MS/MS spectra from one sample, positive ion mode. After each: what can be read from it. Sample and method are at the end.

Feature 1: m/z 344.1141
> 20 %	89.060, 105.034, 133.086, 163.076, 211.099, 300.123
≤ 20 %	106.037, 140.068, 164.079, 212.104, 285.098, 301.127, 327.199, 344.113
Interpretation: Not annotated. Elutes at 98 s.

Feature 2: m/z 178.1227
> 20 %	119.049 [C8H7O+], 178.123 [precursor]
≤ 20 %	58.066 [C3H8N+], 59.073, 73.029, 88.022, 91.054 [C7H7+], 92.058, 105.034, 120.053, 128.951, 135.945, 146.962, 149.012
Interpretation: Ion formula C11H16NO+; adduct and structure open. Likely class: Benzene and substituted derivatives. (p = 1.00). Elutes at 98 s.
Chance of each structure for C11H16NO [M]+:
(3-formylphenyl)methyl-trimethylazanium, C[N+](C)(C)Cc1cccc(C=O)c1, p=34%
(2-formylphenyl)methyl-trimethylazanium, C[N+](C)(C)Cc1ccccc1C=O, p=27%
trimethyl(phenacyl)azanium, C[N+](C)(C)CC(=O)c1ccccc1, p=16%
(4-formylphenyl)methyl-trimethylazanium, C[N+](C)(C)Cc1ccc(C=O)cc1, p=4%
other, p=19%

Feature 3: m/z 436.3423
> 20 %	71.086 [C5H11+], 149.023 [C8H5O3+]
≤ 20 %	57.070 [C4H9+], 167.034 [C8H7O4+], 254.088, 308.079, 371.120, 381.081, 381.357, 394.722
Interpretation: Ion C26H46NO4+, likely [M+NH4]+ of C26H42O4; structure open. Likely class: Benzene and substituted derivatives. (p = 0.91). Elutes at 101 s.
Chance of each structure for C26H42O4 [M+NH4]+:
Dinonyl phthalate, CCCCCCCCCOC(=O)c1ccccc1C(=O)OCCCCCCCCC, p=11%
Octyl decyl phthalate, CCCCCCCCCCOC(=O)c1ccccc1C(=O)OCCCCCCCC, p=5%
1-O-heptyl 2-O-undecyl benzene-1,2-dicarboxylate, CCCCCCCCCCCOC(=O)c1ccccc1C(=O)OCCCCCCC, p=4%
bis(2-ethylheptyl) benzene-1,2-dicarboxylate, CCCCCC(CC)COC(=O)c1ccccc1C(=O)OCC(CC)CCCCC, p=3%
other, p=77%

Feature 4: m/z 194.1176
> 20 %	89.060, 135.044 [C8H7O2+], 194.118 [precursor]
≤ 20 %	58.066 [C3H8N+], 59.050 [C3H7O+], 107.049 [C7H7O+], 107.070, 133.086, 136.048, 145.029, 149.012, 149.060 [C9H9O2+], 170.973, 177.054
Interpretation: Ion formula C11H16NO2+; adduct and structure open. (p = 0.93). Elutes at 103 s.
Chance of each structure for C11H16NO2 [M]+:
(4-carboxyphenyl)methyl-trimethylazanium, C[N+](C)(C)Cc1ccc(C(=O)O)cc1, p=10%
other, p=90%

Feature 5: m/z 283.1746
> 20 %	89.060 [C4H9O2+], 133.086 [C6H13O3+], 239.149 [C10H23O6+]
≤ 20 %	73.029, 83.870, 87.044 [C4H7O2+], 90.063, 95.086, 151.095, 152.056, 177.112 [C8H17O4+], 181.875, 260.932, 283.177 [precursor]
Interpretation: Level 2: Hexaethylene glycol | C12H26O7 | [M+H]+ | OCCOCCOCCOCCOCCOCCO Stereochemistry is not determined. Class: Organic oxygen compounds > Organooxygen compounds. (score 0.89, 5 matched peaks). Elutes at 106 s.

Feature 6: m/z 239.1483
> 20 %	89.060 [C4H9O2+], 133.086 [C6H13O3+], 195.123 [C8H19O5+]
≤ 20 %	57.070, 59.050 [C3H7O+], 73.029 [C3H5O2+], 87.044, 90.063, 105.033 [C7H5O+], 107.070, 149.060, 163.076, 177.113, 239.147 [precursor]
Interpretation: Ion formula C10H23O6+; adduct and structure open. Likely class: Organooxygen compounds. Possibly formed in the source. (p = 1.00). Elutes at 107 s.

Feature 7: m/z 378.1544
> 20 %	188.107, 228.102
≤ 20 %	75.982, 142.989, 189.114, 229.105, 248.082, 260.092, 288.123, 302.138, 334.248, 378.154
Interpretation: Not annotated. Elutes at 108 s.

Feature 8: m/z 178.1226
> 20 %	119.049 [C8H7O+], 178.123 [precursor]
≤ 20 %	55.935, 58.066 [C3H8N+], 59.073, 73.029, 91.054 [C7H7+], 92.058, 105.034, 120.053, 128.951, 135.945, 146.961, 149.012
Interpretation: Ion formula C11H16NO+; adduct and structure open. Likely class: Benzene and substituted derivatives. (p = 1.00). Elutes at 108 s.
Chance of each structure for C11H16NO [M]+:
(3-formylphenyl)methyl-trimethylazanium, C[N+](C)(C)Cc1cccc(C=O)c1, p=34%
(2-formylphenyl)methyl-trimethylazanium, C[N+](C)(C)Cc1ccccc1C=O, p=27%
trimethyl(phenacyl)azanium, C[N+](C)(C)CC(=O)c1ccccc1, p=16%
(4-formylphenyl)methyl-trimethylazanium, C[N+](C)(C)Cc1ccc(C=O)cc1, p=4%
other, p=19%

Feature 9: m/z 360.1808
> 20 %	87.044 [C4H7O2+], 105.034 [C7H5O+], 163.076 [C10H11O2+]
≤ 20 %	147.034, 149.060 [C9H9O2+]
Interpretation: Ion formula C20H26NO5+; adduct and structure open. (p = 0.99). Elutes at 109 s.

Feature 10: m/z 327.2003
> 20 %	89.060 [C4H9O2+], 133.086 [C6H13O3+], 283.175 [C12H27O7+]
≤ 20 %	73.029 [C3H5O2+], 87.044 [C4H7O2+], 98.984, 103.039 [C4H7O3+], 115.048, 177.113 [C8H17O4+], 327.200 [precursor]
Interpretation: C14H30O8, seen as [M+H]+; assigned to heptaethylene glycol, OCCOCCOCCOCCOCCOCCOCCO. Likely class: Organooxygen compounds. (p = 0.99). Elutes at 110 s.
Chance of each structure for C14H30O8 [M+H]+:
heptaethylene glycol, OCCOCCOCCOCCOCCOCCOCCO, p=99%
other, p=1%

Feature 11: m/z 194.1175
> 20 %	89.060, 135.044 [C8H7O2+], 194.118 [precursor]
≤ 20 %	58.066 [C3H8N+], 59.050 [C3H7O+], 87.044 [C4H7O2+], 107.049 [C7H7O+], 107.070, 133.086, 136.047, 145.028, 149.012, 149.060 [C9H9O2+], 177.055
Interpretation: Ion formula C11H16NO2+; adduct and structure open. (p = 0.93). Elutes at 114 s.
Chance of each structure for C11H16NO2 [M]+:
(4-carboxyphenyl)methyl-trimethylazanium, C[N+](C)(C)Cc1ccc(C(=O)O)cc1, p=10%
other, p=90%

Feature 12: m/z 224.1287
> 20 %	93.070 [C7H9+], 165.055 [C9H9O3+], 224.128 [precursor]
≤ 20 %	58.066 [C3H8N+], 60.081 [C3H10N+], 73.029 [C3H5O2+], 79.054 [C6H7+], 89.060, 113.964, 121.065 [C8H9O+], 141.959, 155.975, 159.969, 200.972
Interpretation: Ion formula C12H18NO3+; adduct and structure open. (p = 0.99). Elutes at 116 s.

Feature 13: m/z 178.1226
> 20 %	119.049 [C8H7O+], 178.123 [precursor]
≤ 20 %	55.935, 58.066 [C3H8N+], 59.073, 73.029, 88.022, 91.054 [C7H7+], 105.034, 120.053, 128.951, 135.945, 146.962, 149.012
Interpretation: Ion formula C11H16NO+; adduct and structure open. Likely class: Benzene and substituted derivatives. (p = 1.00). Elutes at 119 s.
Chance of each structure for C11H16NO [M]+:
(3-formylphenyl)methyl-trimethylazanium, C[N+](C)(C)Cc1cccc(C=O)c1, p=34%
(2-formylphenyl)methyl-trimethylazanium, C[N+](C)(C)Cc1ccccc1C=O, p=27%
trimethyl(phenacyl)azanium, C[N+](C)(C)CC(=O)c1ccccc1, p=16%
(4-formylphenyl)methyl-trimethylazanium, C[N+](C)(C)Cc1ccc(C=O)cc1, p=4%
other, p=19%

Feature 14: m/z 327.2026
> 20 %	89.060 [C4H9O2+], 133.086 [C6H13O3+], 283.174 [C12H27O7+]
≤ 20 %	58.066, 73.029 [C3H5O2+], 81.070, 87.044 [C4H7O2+], 98.984, 177.111 [C8H17O4+], 268.847, 280.061, 284.128, 321.785
Interpretation: C14H30O8, seen as [M+H]+; assigned to heptaethylene glycol, OCCOCCOCCOCCOCCOCCOCCO. Likely class: Organooxygen compounds. (p = 0.99). Elutes at 120 s.
Chance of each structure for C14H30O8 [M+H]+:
heptaethylene glycol, OCCOCCOCCOCCOCCOCCOCCO, p=99%
other, p=1%

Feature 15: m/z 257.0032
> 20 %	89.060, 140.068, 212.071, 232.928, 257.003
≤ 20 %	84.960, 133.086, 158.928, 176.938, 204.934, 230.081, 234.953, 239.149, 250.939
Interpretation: Unknown. Elutes at 122 s.

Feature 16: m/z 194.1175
> 20 %	89.060, 135.044 [C8H7O2+], 194.118 [precursor]
≤ 20 %	58.066 [C3H8N+], 59.050 [C3H7O+], 107.049 [C7H7O+], 107.070, 109.959, 133.086, 136.047, 145.028, 149.012, 170.973, 177.054
Interpretation: Ion formula C11H16NO2+; adduct and structure open. (p = 0.93). Elutes at 124 s.
Chance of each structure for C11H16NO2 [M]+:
(4-carboxyphenyl)methyl-trimethylazanium, C[N+](C)(C)Cc1ccc(C(=O)O)cc1, p=10%
other, p=90%

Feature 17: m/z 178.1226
> 20 %	119.049 [C8H7O+], 178.123 [precursor]
≤ 20 %	58.066 [C3H8N+], 59.069, 59.073, 73.029, 88.022, 91.054 [C7H7+], 92.058, 105.033, 120.053, 128.951, 146.962, 149.012
Interpretation: Ion formula C11H16NO+; adduct and structure open. Likely class: Benzene and substituted derivatives. (p = 1.00). Elutes at 129 s.
Chance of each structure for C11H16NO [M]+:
(3-formylphenyl)methyl-trimethylazanium, C[N+](C)(C)Cc1cccc(C=O)c1, p=34%
(2-formylphenyl)methyl-trimethylazanium, C[N+](C)(C)Cc1ccccc1C=O, p=27%
trimethyl(phenacyl)azanium, C[N+](C)(C)CC(=O)c1ccccc1, p=16%
(4-formylphenyl)methyl-trimethylazanium, C[N+](C)(C)Cc1ccc(C=O)cc1, p=4%
other, p=19%

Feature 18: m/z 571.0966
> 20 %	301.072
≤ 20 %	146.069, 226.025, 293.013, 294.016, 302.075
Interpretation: No annotation. Elutes at 130 s.

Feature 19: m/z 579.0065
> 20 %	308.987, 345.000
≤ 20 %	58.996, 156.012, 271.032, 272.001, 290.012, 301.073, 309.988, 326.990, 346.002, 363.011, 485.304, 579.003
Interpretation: No confident match or formula. Elutes at 131 s.

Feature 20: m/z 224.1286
> 20 %	93.070 [C7H9+], 165.055 [C9H9O3+], 224.128 [precursor]
≤ 20 %	58.066 [C3H8N+], 60.081 [C3H10N+], 73.029 [C3H5O2+], 79.055 [C6H7+], 89.060, 113.964, 121.065 [C8H9O+], 141.959, 155.975, 159.969, 199.996
Interpretation: Ion formula C12H18NO3+; adduct and structure open. (p = 1.00). Elutes at 134 s.

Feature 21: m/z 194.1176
> 20 %	89.060, 135.044 [C8H7O2+], 194.118 [precursor]
≤ 20 %	58.066 [C3H8N+], 59.050 [C3H7O+], 87.044 [C4H7O2+], 107.049 [C7H7O+], 107.070, 109.959, 133.086, 136.048, 145.028, 170.973, 177.055
Interpretation: Ion formula C11H16NO2+; adduct and structure open. (p = 0.93). Elutes at 135 s.
Chance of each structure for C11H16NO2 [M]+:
(4-carboxyphenyl)methyl-trimethylazanium, C[N+](C)(C)Cc1ccc(C(=O)O)cc1, p=10%
other, p=90%

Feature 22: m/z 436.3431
> 20 %	71.086 [C5H11+], 149.023 [C8H5O3+]
≤ 20 %	89.060, 155.070 [C8H11O3+], 163.134, 167.033 [C8H7O4+], 196.979, 205.941, 276.188, 289.067
Interpretation: Ion C26H46NO4+, likely [M+NH4]+ of C26H42O4; structure open. Likely class: Benzene and substituted derivatives. (p = 0.90). Elutes at 135 s.
Chance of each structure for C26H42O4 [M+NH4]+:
Dinonyl phthalate, CCCCCCCCCOC(=O)c1ccccc1C(=O)OCCCCCCCCC, p=11%
Octyl decyl phthalate, CCCCCCCCCCOC(=O)c1ccccc1C(=O)OCCCCCCCC, p=5%
1-O-heptyl 2-O-undecyl benzene-1,2-dicarboxylate, CCCCCCCCCCCOC(=O)c1ccccc1C(=O)OCCCCCCC, p=4%
bis(2-ethylheptyl) benzene-1,2-dicarboxylate, CCCCCC(CC)COC(=O)c1ccccc1C(=O)OCC(CC)CCCCC, p=3%
other, p=77%

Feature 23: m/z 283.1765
> 20 %	89.060 [C4H9O2+], 133.086 [C6H13O3+], 239.149 [C10H23O6+]
≤ 20 %	73.029, 83.085, 87.044 [C4H7O2+], 149.882, 151.097 [C6H15O4+], 152.056, 177.112 [C8H17O4+], 212.107, 215.023, 238.087, 240.102
Interpretation: Formula C12H26O7, ion [M+H]+. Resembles Hexaethylene glycol (O(CCOCCOCCO)CCOCCOCCO) but not peak for peak; possibly an isomer. Class: Organooxygen compounds. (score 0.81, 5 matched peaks). Elutes at 135 s.

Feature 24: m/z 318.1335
> 20 %	163.099 [C10H13NO+•], 272.092 [C15H14NO4+], 290.102 [C15H16NO5+], 291.105, 318.134 [precursor]
≤ 20 %	62.934, 149.060 [C9H9O2+], 179.108 [C11H15O2+], 200.107 [C13H14NO+]
Interpretation: Ion C17H20NO5+, likely [M+H]+ of C17H19NO5; structure open. (p = 0.87). Elutes at 136 s.

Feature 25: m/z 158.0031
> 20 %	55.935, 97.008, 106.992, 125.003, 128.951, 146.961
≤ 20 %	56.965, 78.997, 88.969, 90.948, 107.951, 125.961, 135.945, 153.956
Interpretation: Unassigned. Elutes at 138 s.

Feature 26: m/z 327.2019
> 20 %	89.060 [C4H9O2+], 133.086 [C6H13O3+], 283.175 [C12H27O7+]
≤ 20 %	58.066, 63.020, 73.029 [C3H5O2+], 82.981, 87.044 [C4H7O2+], 98.984, 153.126, 177.112 [C8H17O4+], 251.128, 277.741, 301.966
Interpretation: C14H30O8, seen as [M+H]+; assigned to heptaethylene glycol, OCCOCCOCCOCCOCCOCCOCCO. Likely class: Organooxygen compounds. (p = 0.99). Elutes at 138 s.
Chance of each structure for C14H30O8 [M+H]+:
heptaethylene glycol, OCCOCCOCCOCCOCCOCCOCCO, p=99%
other, p=1%

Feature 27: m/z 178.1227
> 20 %	119.049 [C8H7O+], 178.123 [precursor]
≤ 20 %	58.066 [C3H8N+], 59.069, 59.073, 73.029, 88.022, 91.054 [C7H7+], 92.058, 105.034, 120.053, 128.951, 146.962, 149.012
Interpretation: Ion formula C11H16NO+; adduct and structure open. Likely class: Benzene and substituted derivatives. (p = 1.00). Elutes at 139 s.
Chance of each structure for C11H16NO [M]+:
(3-formylphenyl)methyl-trimethylazanium, C[N+](C)(C)Cc1cccc(C=O)c1, p=34%
(2-formylphenyl)methyl-trimethylazanium, C[N+](C)(C)Cc1ccccc1C=O, p=27%
trimethyl(phenacyl)azanium, C[N+](C)(C)CC(=O)c1ccccc1, p=16%
(4-formylphenyl)methyl-trimethylazanium, C[N+](C)(C)Cc1ccc(C=O)cc1, p=4%
other, p=19%

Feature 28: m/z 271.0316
> 20 %	108.044 [C6H6NO+], 156.011 [C6H6NO2S+]
≤ 20 %	68.050, 84.960, 92.050 [C6H6N+], 109.048, 110.060 [C6H8NO+], 116.028 [C3H6N3S+], 157.014, 174.900, 192.911, 220.906, 248.900, 271.031 [precursor]
Interpretation: Putatively sulfamethizole (C9H10N4O2S2, [M+H]+): Cc1nnc(NS(=O)(=O)c2ccc(N)cc2)s1 Isomers are not excluded. (Benzenoids > Benzene and substituted derivatives). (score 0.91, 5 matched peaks). Elutes at 141 s.

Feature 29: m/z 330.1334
> 20 %	198.091 [C13H12NO+], 266.081 [C16H12NO3+], 298.107 [C17H16NO4+], 299.111, 312.124 [C18H18NO4+], 330.133 [precursor]
≤ 20 %	90.977, 98.984, 107.071, 149.060 [C9H9O2+], 240.101 [C15H14NO2+], 242.066, 288.089, 313.128
Interpretation: Ion C18H20NO5+, likely [M+H]+ of C18H19NO5; structure open. (p = 0.88). Elutes at 142 s.

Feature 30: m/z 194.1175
> 20 %	89.060, 135.044 [C8H7O2+], 194.118 [precursor]
≤ 20 %	58.066 [C3H8N+], 59.050 [C3H7O+], 87.044 [C4H7O2+], 107.049 [C7H7O+], 107.070, 133.086, 136.048, 145.028, 151.097, 170.973, 177.055
Interpretation: Ion formula C11H16NO2+; adduct and structure open. (p = 0.93). Elutes at 146 s.
Chance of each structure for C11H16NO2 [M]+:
(4-carboxyphenyl)methyl-trimethylazanium, C[N+](C)(C)Cc1ccc(C(=O)O)cc1, p=10%
other, p=90%

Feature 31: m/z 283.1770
> 20 %	89.060 [C4H9O2+], 133.086 [C6H13O3+], 239.149 [C10H23O6+]
≤ 20 %	57.070, 73.029 [C3H5O2+], 87.044 [C4H7O2+], 152.057, 156.011, 177.112 [C8H17O4+], 197.012, 215.023, 238.087, 267.146, 283.177 [precursor]
Interpretation: Ion C12H27O7+, likely [M+H]+ of C12H26O7; structure open. (p = 0.77). Elutes at 146 s.
Chance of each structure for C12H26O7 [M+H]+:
Hexaethylene glycol, OCCOCCOCCOCCOCCOCCO, p=39%
other, p=61%

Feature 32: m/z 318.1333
> 20 %	272.091 [C15H14NO4+], 290.102 [C15H16NO5+], 318.133 [precursor]
≤ 20 %	71.876, 137.097, 150.063, 163.099 [C10H13NO+•], 167.057, 228.102 [C14H14NO2+], 244.061, 262.070, 273.095, 290.134, 291.105
Interpretation: Ion C17H20NO5+, likely [M+H]+ of C17H19NO5; structure open. (p = 0.87). Elutes at 146 s.

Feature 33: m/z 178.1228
> 20 %	119.049 [C8H7O+], 178.123 [precursor]
≤ 20 %	55.935, 58.066 [C3H8N+], 59.073, 73.029, 88.022, 91.054 [C7H7+], 105.034, 120.053, 128.951, 135.945, 146.961, 149.012
Interpretation: Ion formula C11H16NO+; adduct and structure open. Likely class: Benzene and substituted derivatives. (p = 1.00). Elutes at 150 s.
Chance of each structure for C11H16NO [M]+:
(3-formylphenyl)methyl-trimethylazanium, C[N+](C)(C)Cc1cccc(C=O)c1, p=34%
(2-formylphenyl)methyl-trimethylazanium, C[N+](C)(C)Cc1ccccc1C=O, p=27%
trimethyl(phenacyl)azanium, C[N+](C)(C)CC(=O)c1ccccc1, p=16%
(4-formylphenyl)methyl-trimethylazanium, C[N+](C)(C)Cc1ccc(C=O)cc1, p=4%
other, p=19%

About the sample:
Species: Mus musculus
Mass spectrometer: Q Exactive
Run details: run type: standard; material: feces; method: C18 UHPLC, Q Exactive, positive mode; strain: C57BL/6N
Dataset: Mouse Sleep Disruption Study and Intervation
